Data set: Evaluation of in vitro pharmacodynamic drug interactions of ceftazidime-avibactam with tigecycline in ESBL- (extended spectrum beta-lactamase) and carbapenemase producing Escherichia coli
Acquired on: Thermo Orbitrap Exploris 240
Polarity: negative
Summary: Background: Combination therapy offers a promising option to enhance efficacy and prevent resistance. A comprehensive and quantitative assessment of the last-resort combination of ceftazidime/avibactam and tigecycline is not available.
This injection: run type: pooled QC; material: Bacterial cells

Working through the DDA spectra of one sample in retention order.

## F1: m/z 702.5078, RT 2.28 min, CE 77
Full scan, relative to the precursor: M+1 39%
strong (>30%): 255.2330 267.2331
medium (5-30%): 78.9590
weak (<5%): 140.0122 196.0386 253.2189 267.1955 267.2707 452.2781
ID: Lipid: PE 16:0_17:1 (C38H74NO8P, [M-H]-).
Peaks:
- 78.9590: O3P-
- 140.0122: C2H7NO4P-
- 255.2330: C16H31O2-
- 267.2331: C17H31O2-

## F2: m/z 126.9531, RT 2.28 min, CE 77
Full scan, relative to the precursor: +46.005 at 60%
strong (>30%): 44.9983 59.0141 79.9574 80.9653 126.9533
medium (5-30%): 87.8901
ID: Likely formula CH4O3S2 ([M-H]-, ion CH3O3S2-).
Peaks:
- 44.9983: CHO2-
- 80.9653: HO3S-
- 126.9533: CH3O3S2- precursor
Chance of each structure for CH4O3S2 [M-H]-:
- sulfanylmethanesulfonic acid, O=S(=O)(O)CS, p=38%
- sulfosulfanylmethane, CSS(=O)(=O)O, p=37%
- other, p=25%

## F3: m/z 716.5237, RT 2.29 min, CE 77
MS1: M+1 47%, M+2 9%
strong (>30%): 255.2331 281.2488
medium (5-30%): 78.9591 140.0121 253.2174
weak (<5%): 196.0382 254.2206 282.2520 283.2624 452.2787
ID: PE 16:0_18:1, C39H76NO8P, [M-H]-; phosphatidylethanolamine by its class-specific fragments.
Peaks:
- 78.9591: O3P-
- 140.0121: C2H7NO4P-
- 253.2174: C16H29O2-
- 255.2331: C16H31O2-
- 281.2488: C18H33O2-

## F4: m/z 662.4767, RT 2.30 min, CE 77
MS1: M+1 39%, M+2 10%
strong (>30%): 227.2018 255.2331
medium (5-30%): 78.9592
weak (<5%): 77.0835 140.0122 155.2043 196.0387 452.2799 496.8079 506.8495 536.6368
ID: Lipid: PE 14:0_16:0 (C35H70NO8P, [M-H]-).
Peaks:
- 78.9592: O3P-
- 140.0122: C2H7NO4P-
- 196.0387: C5H11NO5P-
- 227.2018: C14H27O2-
- 255.2331: C16H31O2-

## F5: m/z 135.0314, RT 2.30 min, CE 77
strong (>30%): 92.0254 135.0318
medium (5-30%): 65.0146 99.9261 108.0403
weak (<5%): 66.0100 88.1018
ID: Ion formula C5H3N4O-; adduct and structure open.
Peaks:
- 65.0146: C3HN2-
- 92.0254: C4H2N3-
- 135.0318: C5H3N4O- precursor

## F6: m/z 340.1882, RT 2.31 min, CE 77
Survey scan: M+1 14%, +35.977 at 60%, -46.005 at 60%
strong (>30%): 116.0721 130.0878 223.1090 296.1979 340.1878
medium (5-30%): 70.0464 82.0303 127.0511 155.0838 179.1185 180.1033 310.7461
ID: Ion formula C16H26N3O5-; adduct and structure open.
Peaks:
- 82.0303: C4H4NO-
- 116.0721: C5H10NO2-
- 127.0511: C5H7N2O2-
- 130.0878: C6H12NO2-
- 179.1185: C10H15N2O-
- 180.1033: C10H14NO2-
- 223.1090: C11H15N2O3-
- 296.1979: C15H26N3O3-
- 340.1878: C16H26N3O5- precursor

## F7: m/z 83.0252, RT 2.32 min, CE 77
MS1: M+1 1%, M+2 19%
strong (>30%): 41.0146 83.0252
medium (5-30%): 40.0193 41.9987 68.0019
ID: Likely formula C3H4N2O ([M-H]-, ion C3H3N2O-).
Peaks:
- 40.0193: C2H2N-
- 41.9987: CNO-
- 68.0019: C2N2O-•
- 83.0252: C3H3N2O- precursor
Chance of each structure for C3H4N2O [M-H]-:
- N-cyanoacetamide, CC(=O)NC#N, p=25%
- other, p=75%

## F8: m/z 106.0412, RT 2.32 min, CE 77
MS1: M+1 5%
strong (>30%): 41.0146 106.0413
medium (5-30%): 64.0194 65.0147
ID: Ion formula C5H4N3-; adduct and structure open. May be an in-source fragment.
Peaks:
- 64.0194: C4H2N-
- 65.0147: C3HN2-
- 106.0413: C5H4N3- precursor

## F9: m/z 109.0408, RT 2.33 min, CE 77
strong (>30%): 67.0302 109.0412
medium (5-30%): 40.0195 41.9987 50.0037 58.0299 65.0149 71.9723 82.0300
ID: Likely formula C5H6N2O ([M-H]-, ion C5H5N2O-).
Peaks:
- 40.0195: C2H2N-
- 41.9987: CNO-
- 50.0037: C3N-
- 65.0149: C3HN2-
- 67.0302: C3H3N2-
- 82.0300: C4H4NO-
- 109.0412: C5H5N2O- precursor
Chance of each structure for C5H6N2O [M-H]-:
- N-[(Z)-2-cyanoethenyl]acetamide, CC(=O)NC=CC#N, p=31%
- N-(1-cyanoethenyl)acetamide, C=C(C#N)NC(C)=O, p=8%
- other, p=61%

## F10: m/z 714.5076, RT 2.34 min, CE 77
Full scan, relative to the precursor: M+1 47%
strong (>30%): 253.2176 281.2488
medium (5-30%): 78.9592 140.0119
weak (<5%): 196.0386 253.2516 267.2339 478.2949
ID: Head-group and chain ions give phosphatidylethanolamine: PE 16:1_18:1, C39H74NO8P, [M-H]-.
Peaks:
- 78.9592: O3P-
- 140.0119: C2H7NO4P-
- 253.2176: C16H29O2-
- 267.2339: C17H31O2-
- 281.2488: C18H33O2-

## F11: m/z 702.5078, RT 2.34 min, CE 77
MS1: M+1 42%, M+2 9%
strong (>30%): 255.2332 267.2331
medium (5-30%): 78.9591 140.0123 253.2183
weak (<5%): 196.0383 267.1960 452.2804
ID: Level 3: PE 16:0_17:1 | C38H74NO8P | [M-H]-. Double-bond positions are not determined.
Peaks:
- 78.9591: O3P-
- 140.0123: C2H7NO4P-
- 253.2183: C16H29O2-
- 255.2332: C16H31O2-
- 267.2331: C17H31O2-

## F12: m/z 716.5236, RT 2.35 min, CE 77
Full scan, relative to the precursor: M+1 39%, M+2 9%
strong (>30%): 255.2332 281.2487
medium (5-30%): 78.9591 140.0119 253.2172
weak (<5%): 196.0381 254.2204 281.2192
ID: PE 16:0_18:1, C39H76NO8P, [M-H]-; phosphatidylethanolamine by its class-specific fragments.
Peaks:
- 78.9591: O3P-
- 140.0119: C2H7NO4P-
- 253.2172: C16H29O2-
- 255.2332: C16H31O2-
- 281.2487: C18H33O2-

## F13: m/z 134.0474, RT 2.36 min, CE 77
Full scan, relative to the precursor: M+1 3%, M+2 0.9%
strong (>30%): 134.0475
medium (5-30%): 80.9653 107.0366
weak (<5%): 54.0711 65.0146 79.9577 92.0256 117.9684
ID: Ion formula C5H4N5-; adduct and structure open. May be an in-source fragment.
Peaks:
- 65.0146: C3HN2-
- 92.0256: C4H2N3-
- 107.0366: C4H3N4-
- 134.0475: C5H4N5- precursor

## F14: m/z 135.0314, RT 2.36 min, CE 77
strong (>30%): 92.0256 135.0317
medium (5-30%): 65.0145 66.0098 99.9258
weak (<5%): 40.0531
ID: Ion formula C5H3N4O-; adduct and structure open. Class: Imidazopyrimidines.
Peaks:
- 65.0145: C3HN2-
- 92.0256: C4H2N3-
- 135.0317: C5H3N4O- precursor

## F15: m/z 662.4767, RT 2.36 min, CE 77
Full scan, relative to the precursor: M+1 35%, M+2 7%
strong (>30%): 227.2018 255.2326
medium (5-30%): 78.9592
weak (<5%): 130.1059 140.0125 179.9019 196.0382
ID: Fragments are those of a phosphatidylethanolamine. Mass fits PE 14:0_16:0, C35H70NO8P, as [M-H]-.
Peaks:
- 78.9592: O3P-
- 227.2018: C14H27O2-
- 255.2326: C16H31O2-

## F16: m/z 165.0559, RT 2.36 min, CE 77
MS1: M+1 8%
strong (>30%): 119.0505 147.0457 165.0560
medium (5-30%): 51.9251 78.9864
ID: Ion formula C9H9O3-; adduct and structure open.
Peaks:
- 119.0505: C8H7O-
- 147.0457: C9H7O2-
- 165.0560: C9H9O3- precursor

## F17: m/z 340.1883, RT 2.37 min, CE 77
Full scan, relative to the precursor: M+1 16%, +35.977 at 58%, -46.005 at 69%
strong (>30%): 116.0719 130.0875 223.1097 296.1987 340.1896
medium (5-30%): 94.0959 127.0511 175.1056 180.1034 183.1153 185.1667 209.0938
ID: Ion formula C16H26N3O5-; adduct and structure open.
Peaks:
- 116.0719: C5H10NO2-
- 127.0511: C5H7N2O2-
- 130.0875: C6H12NO2-
- 180.1034: C10H14NO2-
- 185.1667: C10H21N2O-
- 209.0938: C10H13N2O3-
- 223.1097: C11H15N2O3-
- 296.1987: C15H26N3O3-
- 340.1896: C16H26N3O5- precursor

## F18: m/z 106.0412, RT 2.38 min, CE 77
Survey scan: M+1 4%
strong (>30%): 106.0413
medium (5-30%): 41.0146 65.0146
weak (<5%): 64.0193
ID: Ion formula C5H4N3-; adduct and structure open. May be an in-source fragment.
Peaks:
- 64.0193: C4H2N-
- 65.0146: C3HN2-
- 106.0413: C5H4N3- precursor

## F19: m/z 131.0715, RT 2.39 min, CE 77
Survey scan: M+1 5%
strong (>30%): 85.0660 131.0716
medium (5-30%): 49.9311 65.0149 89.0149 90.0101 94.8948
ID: Ion formula C6H11O3-; adduct and structure open.
Peaks:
- 85.0660: C5H9O-
- 131.0716: C6H11O3- precursor

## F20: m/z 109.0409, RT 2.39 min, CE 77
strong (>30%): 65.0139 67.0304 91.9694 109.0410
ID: Likely formula C5H6N2O ([M-H]-, ion C5H5N2O-).
Peaks:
- 65.0139: C3HN2-
- 67.0304: C3H3N2-
- 109.0410: C5H5N2O- precursor
Chance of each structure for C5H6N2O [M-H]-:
- 1-Acetylimidazole, CC(=O)n1ccnc1, p=36%
- 1-(1H-pyrazol-5-yl)ethanone, CC(=O)c1ccn[nH]1, p=6%
- 1-(1H-imidazol-5-yl)ethenol, C=C(O)c1cnc[nH]1, p=5%
- other, p=53%

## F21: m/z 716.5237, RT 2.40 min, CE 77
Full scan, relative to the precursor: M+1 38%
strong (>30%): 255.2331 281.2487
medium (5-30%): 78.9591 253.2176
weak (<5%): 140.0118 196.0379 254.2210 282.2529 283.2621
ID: Head-group and chain ions give phosphatidylethanolamine: PE 16:0_18:1, C39H76NO8P, [M-H]-. Double-bond positions are not determined.
Peaks:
- 78.9591: O3P-
- 140.0118: C2H7NO4P-
- 196.0379: C5H11NO5P-
- 253.2176: C16H29O2-
- 255.2331: C16H31O2-
- 281.2487: C18H33O2-

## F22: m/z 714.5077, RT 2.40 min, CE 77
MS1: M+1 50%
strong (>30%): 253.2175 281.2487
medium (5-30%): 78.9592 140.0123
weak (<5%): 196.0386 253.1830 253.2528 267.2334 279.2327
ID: Fragments are those of a phosphatidylethanolamine. Mass fits PE 16:1_18:1, C39H74NO8P, as [M-H]-. Double-bond positions are not determined.
Peaks:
- 78.9592: O3P-
- 140.0123: C2H7NO4P-
- 253.2175: C16H29O2-
- 281.2487: C18H33O2-
